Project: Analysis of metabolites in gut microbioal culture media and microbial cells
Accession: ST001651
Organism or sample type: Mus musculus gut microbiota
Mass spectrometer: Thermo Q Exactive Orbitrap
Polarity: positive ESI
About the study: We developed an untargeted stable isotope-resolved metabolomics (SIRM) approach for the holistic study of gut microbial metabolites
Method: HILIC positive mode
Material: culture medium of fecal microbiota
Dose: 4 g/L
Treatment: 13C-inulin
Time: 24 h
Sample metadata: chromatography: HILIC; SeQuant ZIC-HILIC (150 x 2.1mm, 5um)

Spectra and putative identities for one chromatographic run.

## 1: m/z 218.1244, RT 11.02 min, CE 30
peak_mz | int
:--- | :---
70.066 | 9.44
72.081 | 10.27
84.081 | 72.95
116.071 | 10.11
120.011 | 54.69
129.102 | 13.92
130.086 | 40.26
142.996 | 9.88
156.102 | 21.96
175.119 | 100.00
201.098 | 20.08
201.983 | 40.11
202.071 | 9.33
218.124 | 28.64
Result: Ion C7H16N5O3+, likely [M+H]+ of C7H15N5O3; structure open. Class: Carboxylic acids and derivatives. Estimated probability 0.99.
Annotated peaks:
  70.066 C4H8N+
  72.081 C4H10N+
  84.081 C5H10N+
  116.071 C5H10NO2+
  129.102 C6H13N2O+ (CH3N3O2 lost)
  175.119 C6H15N4O2+ (HNCO lost)
  201.098 C7H13N4O3+ (NH3 lost)
  218.124 C7H16N5O3+ (precursor)

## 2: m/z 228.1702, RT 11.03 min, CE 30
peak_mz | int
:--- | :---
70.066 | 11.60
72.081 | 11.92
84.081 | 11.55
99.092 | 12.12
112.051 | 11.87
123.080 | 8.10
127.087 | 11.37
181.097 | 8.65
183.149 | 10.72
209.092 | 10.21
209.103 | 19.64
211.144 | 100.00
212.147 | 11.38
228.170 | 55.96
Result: Ion formula probably C11H22N3O2+. Estimated probability 0.86.
Annotated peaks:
  70.066 C4H8N+
  72.081 C4H10N+
  84.081 C5H10N+
  99.092 C5H11N2+
  112.051 C4H6N3O+
  123.080 C8H11O+
  127.087 C6H11N2O+
  183.149 C10H19N2O+ (CH3NO lost)
  211.144 C11H19N2O2+ (NH3 lost)
  228.170 C11H22N3O2+ (precursor)

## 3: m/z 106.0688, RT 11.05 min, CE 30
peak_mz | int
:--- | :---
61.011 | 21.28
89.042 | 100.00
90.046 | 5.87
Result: Composition C4H12NS+; not identified further. Class: Thioethers. Estimated probability 1.00.
Annotated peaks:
  61.011 C2H5S+ (C2H7N lost)
  89.042 C4H9S+ (NH3 lost)

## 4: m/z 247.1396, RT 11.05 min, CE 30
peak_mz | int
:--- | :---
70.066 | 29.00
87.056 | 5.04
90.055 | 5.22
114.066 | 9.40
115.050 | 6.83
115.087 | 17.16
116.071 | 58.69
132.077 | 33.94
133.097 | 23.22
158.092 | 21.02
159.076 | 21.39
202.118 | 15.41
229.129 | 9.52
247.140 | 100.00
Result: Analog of Targinine (CNC(=N)NCCCC(N)C(=O)O); mass difference +58.0055, +C2H2O2. Formula C9H18N4O4, [M+H]+. Treat the relationship as a lead only.
Annotated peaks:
  70.066 C4H8N+
  115.050 C4H7N2O2+
  115.087 C5H11N2O+
  116.071 C5H10NO2+
  132.077 C4H10N3O2+
  133.097 C5H13N2O2+
  158.092 C6H12N3O2+ (C3H7NO2 lost)
  202.118 C8H16N3O3+ (CH3NO lost)
  229.129 C9H17N4O3+ (H2O lost)

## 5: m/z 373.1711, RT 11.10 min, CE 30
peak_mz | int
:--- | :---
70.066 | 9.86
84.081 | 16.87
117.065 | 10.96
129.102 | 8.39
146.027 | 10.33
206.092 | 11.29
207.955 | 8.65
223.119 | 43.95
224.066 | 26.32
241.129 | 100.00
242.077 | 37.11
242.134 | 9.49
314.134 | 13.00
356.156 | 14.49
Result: Ion C15H25N4O7+, likely [M+H]+ of C15H24N4O7; structure open. Estimated probability 0.97.
Annotated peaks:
  70.066 C4H8N+
  84.081 C5H10N+
  117.065 C4H9N2O2+
  129.102 C6H13N2O+
  206.092 C10H12N3O2+
  224.066 C9H10N3O4+
  242.077 C9H12N3O5+
  314.134 C13H20N3O6+ (C2H5NO lost)

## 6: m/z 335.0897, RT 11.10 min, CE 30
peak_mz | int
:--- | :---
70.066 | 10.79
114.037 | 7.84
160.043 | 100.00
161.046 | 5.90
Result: No annotation.

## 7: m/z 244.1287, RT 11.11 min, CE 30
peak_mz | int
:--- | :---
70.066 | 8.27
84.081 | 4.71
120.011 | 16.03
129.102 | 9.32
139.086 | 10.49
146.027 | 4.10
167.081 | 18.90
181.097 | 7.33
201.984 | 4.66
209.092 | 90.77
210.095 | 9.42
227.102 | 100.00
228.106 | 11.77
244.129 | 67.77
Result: Composition C10H18N3O4+; not identified further. Estimated probability 0.99.
Annotated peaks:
  70.066 C4H8N+
  84.081 C5H10N+
  129.102 C6H13N2O+
  139.086 C7H11N2O+
  167.081 C8H11N2O2+ (C2H7NO2 lost)
  181.097 C9H13N2O2+ (CH5NO2 lost)
  209.092 C10H13N2O3+ (H2O + NH3 lost)
  227.102 C10H15N2O4+ (NH3 lost)
  244.129 C10H18N3O4+ (precursor)

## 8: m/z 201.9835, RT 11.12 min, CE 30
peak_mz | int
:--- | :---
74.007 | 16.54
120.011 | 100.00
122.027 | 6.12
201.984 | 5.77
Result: Neutral formula C3H7NO5S2 ([M+H]+); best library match Cysteine-S-sulfate, SMILES NC(CSS(=O)(=O)O)C(=O)O. Belongs to Carboxylic acids and derivatives.
Annotated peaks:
  74.007 C2H4NS+
  120.011 C3H6NO2S+ (H2O3S lost)
  122.027 C3H8NO2S+ (SO3 lost)
  201.984 C3H8NO5S2+ (precursor)

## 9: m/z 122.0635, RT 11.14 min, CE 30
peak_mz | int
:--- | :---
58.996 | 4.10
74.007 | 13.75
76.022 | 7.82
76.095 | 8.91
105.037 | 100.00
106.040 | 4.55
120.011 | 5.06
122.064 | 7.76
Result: Ion C4H12NOS+, likely [M+H]+ of C4H11NOS; structure open. Estimated probability 0.94.
Annotated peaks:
  58.996 C2H3S+ (C2H9NO lost)
  74.007 C2H4NS+ (C2H8O lost)
  76.022 C2H6NS+ (C2H6O lost)
  105.037 C4H9OS+ (NH3 lost)
  122.064 C4H12NOS+ (precursor)
Structure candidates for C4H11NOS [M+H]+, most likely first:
  3-methylsulfinylpropan-1-amine, C[S+]([O-])CCCN 10%
  other 90%

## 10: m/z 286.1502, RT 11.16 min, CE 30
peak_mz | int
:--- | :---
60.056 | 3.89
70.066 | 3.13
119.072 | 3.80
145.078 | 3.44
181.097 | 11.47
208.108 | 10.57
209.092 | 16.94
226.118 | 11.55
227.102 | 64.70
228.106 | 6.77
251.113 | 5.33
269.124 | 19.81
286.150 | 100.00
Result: Ion C11H20N5O4+, likely [M+H]+ of C11H19N5O4; structure open. Class: Carboxylic acids and derivatives. Estimated probability 0.96.
Annotated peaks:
  70.066 C4H8N+
  181.097 C9H13N2O2+
  208.108 C10H14N3O2+ (CH6N2O2 lost)
  209.092 C10H13N2O3+ (CH7N3O lost)
  226.118 C10H16N3O3+ (CH4N2O lost)
  227.102 C10H15N2O4+ (CH5N3 lost)
  251.113 C11H15N4O3+ (H2O + NH3 lost)
  269.124 C11H17N4O4+ (NH3 lost)
  286.150 C11H20N5O4+ (precursor)
Structure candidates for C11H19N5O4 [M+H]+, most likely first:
  cyclo(L-arginyl-glutamyl), N=C(N)NCCCC1NC(=O)C(CCC(=O)O)NC1=O 50%
  NC(N)=NCCCC(NC(=O)C1CCC(=O)N1)C(=O)O 3%
  other 47%

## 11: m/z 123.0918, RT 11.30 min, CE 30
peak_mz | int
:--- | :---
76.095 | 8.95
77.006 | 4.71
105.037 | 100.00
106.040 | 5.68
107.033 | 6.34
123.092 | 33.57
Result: Unassigned.

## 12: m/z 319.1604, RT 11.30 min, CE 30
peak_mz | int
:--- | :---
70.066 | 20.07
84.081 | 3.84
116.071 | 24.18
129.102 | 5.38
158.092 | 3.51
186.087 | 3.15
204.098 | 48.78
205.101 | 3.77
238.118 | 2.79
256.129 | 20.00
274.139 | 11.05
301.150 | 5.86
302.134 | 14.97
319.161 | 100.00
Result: Ion C12H23N4O6+, likely [M+H]+ of C12H22N4O6; structure open. Class: Carboxylic acids and derivatives. Estimated probability 0.94.
Annotated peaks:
  70.066 C4H8N+
  84.081 C5H10N+
  116.071 C5H10NO2+
  129.102 C6H13N2O+
  158.092 C6H12N3O2+
  186.087 C7H12N3O3+
  204.098 C7H14N3O4+
  238.118 C11H16N3O3+ (CH7NO3 lost)
  256.129 C11H18N3O4+ (CH5NO2 lost)
  274.139 C11H20N3O5+ (CH3NO lost)
  301.150 C12H21N4O5+ (H2O lost)
  302.134 C12H20N3O6+ (NH3 lost)
  319.161 C12H23N4O6+ (precursor)

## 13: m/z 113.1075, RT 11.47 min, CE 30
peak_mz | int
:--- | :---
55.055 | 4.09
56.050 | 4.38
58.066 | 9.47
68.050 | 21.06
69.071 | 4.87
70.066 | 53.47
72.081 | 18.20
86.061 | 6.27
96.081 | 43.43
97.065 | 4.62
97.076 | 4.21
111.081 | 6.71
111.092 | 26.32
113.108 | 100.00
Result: Composition C6H13N2+; not identified further. Estimated probability 0.98.
Annotated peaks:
  55.055 C4H7+ (C2H6N2 lost)
  56.050 C3H6N+ (C3H7N lost)
  58.066 C3H8N+ (C3H5N lost)
  68.050 C4H6N+ (C2H7N lost)
  69.071 C5H9+ (CH4N2 lost)
  70.066 C4H8N+ (C2H5N lost)
  72.081 C4H10N+ (C2H3N lost)
  96.081 C6H10N+ (NH3 lost)
  97.076 C5H9N2+ (CH4 lost)
  113.108 C6H13N2+ (precursor)

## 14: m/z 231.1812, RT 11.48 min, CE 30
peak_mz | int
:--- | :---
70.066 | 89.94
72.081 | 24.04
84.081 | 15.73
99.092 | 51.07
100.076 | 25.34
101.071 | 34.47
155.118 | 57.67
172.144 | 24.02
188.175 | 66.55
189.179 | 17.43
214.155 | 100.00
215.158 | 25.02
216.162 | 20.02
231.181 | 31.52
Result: Ion C10H23N4O2+, likely [M+H]+ of C10H22N4O2; structure open. Class: Carboximidic acids and derivatives. Estimated probability 0.97.
Annotated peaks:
  70.066 C4H8N+
  72.081 C4H10N+
  84.081 C5H10N+
  99.092 C5H11N2+
  100.076 C5H10NO+
  101.071 C4H9N2O+
  155.118 C8H15N2O+ (C2H8N2O lost)
  172.144 C8H18N3O+ (C2H5NO lost)
  188.175 C9H22N3O+ (HNCO lost)
  214.155 C10H20N3O2+ (NH3 lost)
  231.181 C10H23N4O2+ (precursor)

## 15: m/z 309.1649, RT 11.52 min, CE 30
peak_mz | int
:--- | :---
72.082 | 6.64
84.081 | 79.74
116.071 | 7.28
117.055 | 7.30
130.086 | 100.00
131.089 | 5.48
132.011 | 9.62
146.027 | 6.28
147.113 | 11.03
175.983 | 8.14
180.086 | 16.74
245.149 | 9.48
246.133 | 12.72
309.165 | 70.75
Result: Ion C12H25N2O7+, likely [M+H]+ of C12H24N2O7; structure open. Class: Carboxylic acids and derivatives. Estimated probability 0.99.
Annotated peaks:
  72.082 C4H10N+
  84.081 C5H10N+
  116.071 C5H10NO2+
  117.055 C5H9O3+
  130.086 C6H12NO2+
  147.113 C6H15N2O2+
  180.086 C6H14NO5+
  245.149 C11H21N2O4+ (CH2O2 + H2O lost)
  246.133 C11H20NO5+ (CH5NO2 lost)
  309.165 C12H25N2O7+ (precursor)

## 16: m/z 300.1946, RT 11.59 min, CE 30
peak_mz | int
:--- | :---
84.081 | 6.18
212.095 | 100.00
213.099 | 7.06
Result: Not annotated.

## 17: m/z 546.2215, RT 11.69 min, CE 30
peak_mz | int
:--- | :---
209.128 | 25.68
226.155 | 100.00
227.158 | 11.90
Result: Unassigned.

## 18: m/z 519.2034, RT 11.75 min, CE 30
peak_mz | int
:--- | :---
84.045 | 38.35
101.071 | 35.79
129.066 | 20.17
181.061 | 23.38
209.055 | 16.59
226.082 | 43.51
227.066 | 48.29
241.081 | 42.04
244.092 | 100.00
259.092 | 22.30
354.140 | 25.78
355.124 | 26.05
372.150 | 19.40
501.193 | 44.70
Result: Ion C19H31N6O11+, likely [M+H]+ of C19H30N6O11; structure open. Class: Polypeptides. Estimated probability 0.99.
Annotated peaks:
  84.045 C4H6NO+
  101.071 C4H9N2O+
  129.066 C5H9N2O2+
  181.061 C8H9N2O3+
  209.055 C9H9N2O4+
  226.082 C9H12N3O4+
  227.066 C9H11N2O5+
  241.081 C10H13N2O5+
  244.092 C9H14N3O5+
  259.092 C10H15N2O6+
  354.140 C13H24NO10+
  372.150 C13H26NO11+
  501.193 C19H29N6O10+ (H2O lost)

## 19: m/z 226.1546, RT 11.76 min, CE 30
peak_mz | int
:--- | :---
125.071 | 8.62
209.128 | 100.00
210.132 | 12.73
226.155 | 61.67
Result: Composition C11H20N3O2+; not identified further. Class: Carboxylic acids and derivatives. Estimated probability 0.99.
Annotated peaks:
  125.071 C6H9N2O+
  209.128 C11H17N2O2+ (NH3 lost)
  226.155 C11H20N3O2+ (precursor)

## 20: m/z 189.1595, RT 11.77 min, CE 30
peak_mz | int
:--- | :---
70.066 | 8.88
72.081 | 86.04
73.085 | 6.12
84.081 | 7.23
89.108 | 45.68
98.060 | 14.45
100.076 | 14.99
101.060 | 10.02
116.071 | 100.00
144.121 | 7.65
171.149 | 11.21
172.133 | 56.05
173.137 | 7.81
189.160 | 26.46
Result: Composition C9H21N2O2+; not identified further. Estimated probability 1.00.
Annotated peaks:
  70.066 C4H8N+
  72.081 C4H10N+
  84.081 C5H10N+
  89.108 C4H13N2+
  98.060 C5H8NO+ (C4H13NO lost)
  100.076 C5H10NO+ (C4H11NO lost)
  101.060 C5H9O2+ (C4H12N2 lost)
  116.071 C5H10NO2+ (C4H11N lost)
  171.149 C9H19N2O+ (H2O lost)
  172.133 C9H18NO2+ (NH3 lost)
  189.160 C9H21N2O2+ (precursor)

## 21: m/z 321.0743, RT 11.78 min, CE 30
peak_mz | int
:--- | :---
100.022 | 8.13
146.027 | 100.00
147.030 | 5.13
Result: Ion C11H17N2O7S+, likely [M+H]+ of C11H16N2O7S; structure open. Class: Carboxylic acids and derivatives. Estimated probability 0.98.
Annotated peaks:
  100.022 C4H6NS+
  146.027 C5H8NO2S+
Structure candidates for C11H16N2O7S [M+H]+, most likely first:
  CC1(C(=O)NC(CCC(=O)O)C(=O)O)NC(C(=O)O)CS1 (in silico) 11%
  O=C(O)CCC(NC(=O)C1CSCC(C(=O)O)N1)C(=O)O (in silico) 6%
  other 83%

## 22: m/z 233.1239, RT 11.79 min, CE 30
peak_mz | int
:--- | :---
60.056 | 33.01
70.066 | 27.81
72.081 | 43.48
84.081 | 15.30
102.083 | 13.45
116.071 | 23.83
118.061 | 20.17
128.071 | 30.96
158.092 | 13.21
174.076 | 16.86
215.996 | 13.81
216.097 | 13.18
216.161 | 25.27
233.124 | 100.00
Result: Ion C8H17N4O4+, likely [M+H]+ of C8H16N4O4; structure open. Class: Carboxylic acids and derivatives. Estimated probability 0.86.
Annotated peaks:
  70.066 C4H8N+
  72.081 C4H10N+
  84.081 C5H10N+
  116.071 C5H10NO2+
  118.061 C3H8N3O2+
  128.071 C6H10NO2+
  158.092 C6H12N3O2+ (C2H5NO2 lost)
  174.076 C7H12NO4+ (CH5N3 lost)
  216.097 C8H14N3O4+ (NH3 lost)
  233.124 C8H17N4O4+ (precursor)
Structure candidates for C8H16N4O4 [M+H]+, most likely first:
  5-carbamimidamido-2-(carboxymethylamino)pentanoic acid, N=C(N)NCCCC(NCC(=O)O)C(=O)O 13%
  other 87%

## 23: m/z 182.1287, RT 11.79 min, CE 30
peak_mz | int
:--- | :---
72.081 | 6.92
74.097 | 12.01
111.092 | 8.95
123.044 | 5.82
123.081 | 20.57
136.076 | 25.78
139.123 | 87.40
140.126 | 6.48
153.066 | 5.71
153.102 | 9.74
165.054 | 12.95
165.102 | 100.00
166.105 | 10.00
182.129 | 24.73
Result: Composition C9H16N3O+; not identified further. Estimated probability 0.94.
Annotated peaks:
  72.081 C4H10N+
  74.097 C4H12N+
  111.092 C6H11N2+ (C3H5NO lost)
  123.081 C8H11O+ (CH5N3 lost)
  136.076 C8H10NO+ (CH6N2 lost)
  139.123 C8H15N2+ (HNCO lost)
  153.102 C8H13N2O+ (CH3N lost)
  165.102 C9H13N2O+ (NH3 lost)
  182.129 C9H16N3O+ (precursor)

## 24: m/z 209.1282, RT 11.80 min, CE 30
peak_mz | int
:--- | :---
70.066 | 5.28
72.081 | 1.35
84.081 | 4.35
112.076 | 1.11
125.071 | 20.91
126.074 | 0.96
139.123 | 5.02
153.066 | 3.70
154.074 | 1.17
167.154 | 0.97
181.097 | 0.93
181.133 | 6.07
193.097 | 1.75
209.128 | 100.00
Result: Composition C11H17N2O2+; not identified further. Class: Carboxylic acids and derivatives. Estimated probability 0.99.
Annotated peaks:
  70.066 C4H8N+
  72.081 C4H10N+
  84.081 C5H10N+
  112.076 C6H10NO+ (C5H7NO lost)
  125.071 C6H9N2O+ (C5H8O lost)
  139.123 C8H15N2+ (C3H2O2 lost)
  153.066 C7H9N2O2+ (C4H8 lost)
  181.097 C9H13N2O2+ (C2H4 lost)
  181.133 C10H17N2O+ (CO lost)
  193.097 C10H13N2O2+ (CH4 lost)
  209.128 C11H17N2O2+ (precursor)

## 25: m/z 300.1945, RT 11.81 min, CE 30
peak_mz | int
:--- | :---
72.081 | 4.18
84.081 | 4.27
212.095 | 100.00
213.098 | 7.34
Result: No annotation.

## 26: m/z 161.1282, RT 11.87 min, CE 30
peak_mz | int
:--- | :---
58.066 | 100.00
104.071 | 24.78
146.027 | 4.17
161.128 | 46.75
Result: Composition C7H17N2O2+; not identified further. Class: Carboxylic acids and derivatives. Estimated probability 1.00.
Annotated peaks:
  58.066 C3H8N+
  104.071 C4H10NO2+ (C3H7N lost)
  161.128 C7H17N2O2+ (precursor)

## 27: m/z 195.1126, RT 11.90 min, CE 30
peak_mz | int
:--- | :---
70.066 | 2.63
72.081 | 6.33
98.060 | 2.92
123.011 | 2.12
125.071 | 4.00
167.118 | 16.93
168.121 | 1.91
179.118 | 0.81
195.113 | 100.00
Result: Composition C10H15N2O2+; not identified further. May be an in-source fragment. Estimated probability 0.99.
Annotated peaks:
  70.066 C4H8N+
  72.081 C4H10N+
  98.060 C5H8NO+ (C5H7NO lost)
  125.071 C6H9N2O+ (C4H6O lost)
  167.118 C9H15N2O+ (CO lost)
  195.113 C10H15N2O2+ (precursor)

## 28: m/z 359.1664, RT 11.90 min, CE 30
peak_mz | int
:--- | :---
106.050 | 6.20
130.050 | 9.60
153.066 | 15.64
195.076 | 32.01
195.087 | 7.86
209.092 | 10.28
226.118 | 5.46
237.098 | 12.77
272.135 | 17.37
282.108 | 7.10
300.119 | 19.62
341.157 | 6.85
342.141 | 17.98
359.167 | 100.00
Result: Ion C13H23N6O6+, likely [M+H]+ of C13H22N6O6; structure open. Class: Carboxylic acids and derivatives. Estimated probability 0.94.
Annotated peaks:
  106.050 C3H8NO3+
  130.050 C5H8NO3+
  153.066 C7H9N2O2+
  195.076 C9H11N2O3+
  209.092 C10H13N2O3+
  226.118 C10H16N3O3+
  237.098 C10H13N4O3+
  272.135 C10H18N5O4+ (C3H5NO2 lost)
  282.108 C12H16N3O5+ (CH7N3O lost)
  300.119 C12H18N3O6+ (CH5N3 lost)
  341.157 C13H21N6O5+ (H2O lost)
  342.141 C13H20N5O6+ (NH3 lost)
  359.167 C13H23N6O6+ (precursor)
Structure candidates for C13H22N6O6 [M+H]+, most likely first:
  NC(N)=NCCCC1NC(=O)C(CC(=O)NC(CO)C(=O)O)NC1=O (in silico) 12%
  other 88%

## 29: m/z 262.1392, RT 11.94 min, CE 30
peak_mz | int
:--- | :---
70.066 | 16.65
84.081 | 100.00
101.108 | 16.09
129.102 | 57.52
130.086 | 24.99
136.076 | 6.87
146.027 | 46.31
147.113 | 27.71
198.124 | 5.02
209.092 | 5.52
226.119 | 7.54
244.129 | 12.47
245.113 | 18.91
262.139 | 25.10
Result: Ion C10H20N3O5+, likely [M+H]+ of C10H19N3O5; structure open. Class: Carboxylic acids and derivatives. Estimated probability 0.94.
Annotated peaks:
  70.066 C4H8N+
  84.081 C5H10N+
  101.108 C5H13N2+
  129.102 C6H13N2O+
  130.086 C6H12NO2+
  136.076 C8H10NO+
  147.113 C6H15N2O2+
  198.124 C9H16N3O2+ (CH2O2 + H2O lost)
  209.092 C10H13N2O3+ (2 H2O + NH3 lost)
  226.119 C10H16N3O3+ (2 H2O lost)
  244.129 C10H18N3O4+ (H2O lost)
  245.113 C10H17N2O5+ (NH3 lost)
  262.139 C10H20N3O5+ (precursor)
Structure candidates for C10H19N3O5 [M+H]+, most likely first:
  Aspartylysine, NCCCCC(NC(=O)CC(N)C(=O)O)C(=O)O 30%
  Alpha-Aspartyl-lysine, NCCCCC(NC(=O)C(N)CC(=O)O)C(=O)O 3%
  other 67%

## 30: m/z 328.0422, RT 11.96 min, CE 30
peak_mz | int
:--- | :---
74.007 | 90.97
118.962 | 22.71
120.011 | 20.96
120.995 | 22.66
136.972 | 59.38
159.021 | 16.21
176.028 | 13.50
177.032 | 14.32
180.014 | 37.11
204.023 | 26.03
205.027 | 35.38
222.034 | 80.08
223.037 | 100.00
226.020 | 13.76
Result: Unassigned.

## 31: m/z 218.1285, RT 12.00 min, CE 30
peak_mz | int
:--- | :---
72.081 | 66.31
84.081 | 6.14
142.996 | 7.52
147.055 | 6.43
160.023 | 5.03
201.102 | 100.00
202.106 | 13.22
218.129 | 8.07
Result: Ion C12H16N3O+, likely [M+H]+ of C12H15N3O; structure open. Estimated probability 0.95.
Annotated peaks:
  72.081 C4H10N+
  84.081 C5H10N+
  147.055 C8H7N2O+ (C4H9N lost)
  201.102 C12H13N2O+ (NH3 lost)
  218.129 C12H16N3O+ (precursor)
Structure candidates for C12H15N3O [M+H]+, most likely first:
  3-(4-aminobutyl)quinazolin-4-one, NCCCCn1cnc2ccccc2c1=O 12%
  N-(4-aminobutyl)-4-cyanobenzamide, N#Cc1ccc(C(=O)NCCCCN)cc1 (in silico) 4%
  other 84%

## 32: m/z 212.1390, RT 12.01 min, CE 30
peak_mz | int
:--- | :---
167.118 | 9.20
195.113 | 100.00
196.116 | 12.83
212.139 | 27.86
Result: Composition C10H18N3O2+; not identified further. Class: Carboxylic acids and derivatives. Estimated probability 0.93.
Annotated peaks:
  167.118 C9H15N2O+ (CH3NO lost)
  195.113 C10H15N2O2+ (NH3 lost)
  212.139 C10H18N3O2+ (precursor)
Structure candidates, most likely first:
  NCCCC1NC(=O)C2CCCN2C1=O as [M+H]+ 34%
  O=C1C2CCCN2C(=O)C2CCCN12 as [M+NH4]+ 7%
  other 59%

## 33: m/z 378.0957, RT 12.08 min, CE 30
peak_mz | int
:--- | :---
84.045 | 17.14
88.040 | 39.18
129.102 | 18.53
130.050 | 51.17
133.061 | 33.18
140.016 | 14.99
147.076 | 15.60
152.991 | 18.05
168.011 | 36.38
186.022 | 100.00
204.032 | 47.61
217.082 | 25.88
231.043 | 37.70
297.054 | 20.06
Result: Ion C13H20N3O8S+, likely [M+H]+ of C13H19N3O8S; structure open. Class: Carboxylic acids and derivatives. Estimated probability 0.91.
Annotated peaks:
  84.045 C4H6NO+
  88.040 C3H6NO2+
  129.102 C6H13N2O+
  130.050 C5H8NO3+
  133.061 C4H9N2O3+
  140.016 C6H6NOS+
  147.076 C5H11N2O3+
  168.011 C7H6NO2S+
  186.022 C7H8NO3S+
  217.082 C8H13N2O5+
  231.043 C8H11N2O4S+
  297.054 C12H13N2O5S+ (CH7NO3 lost)
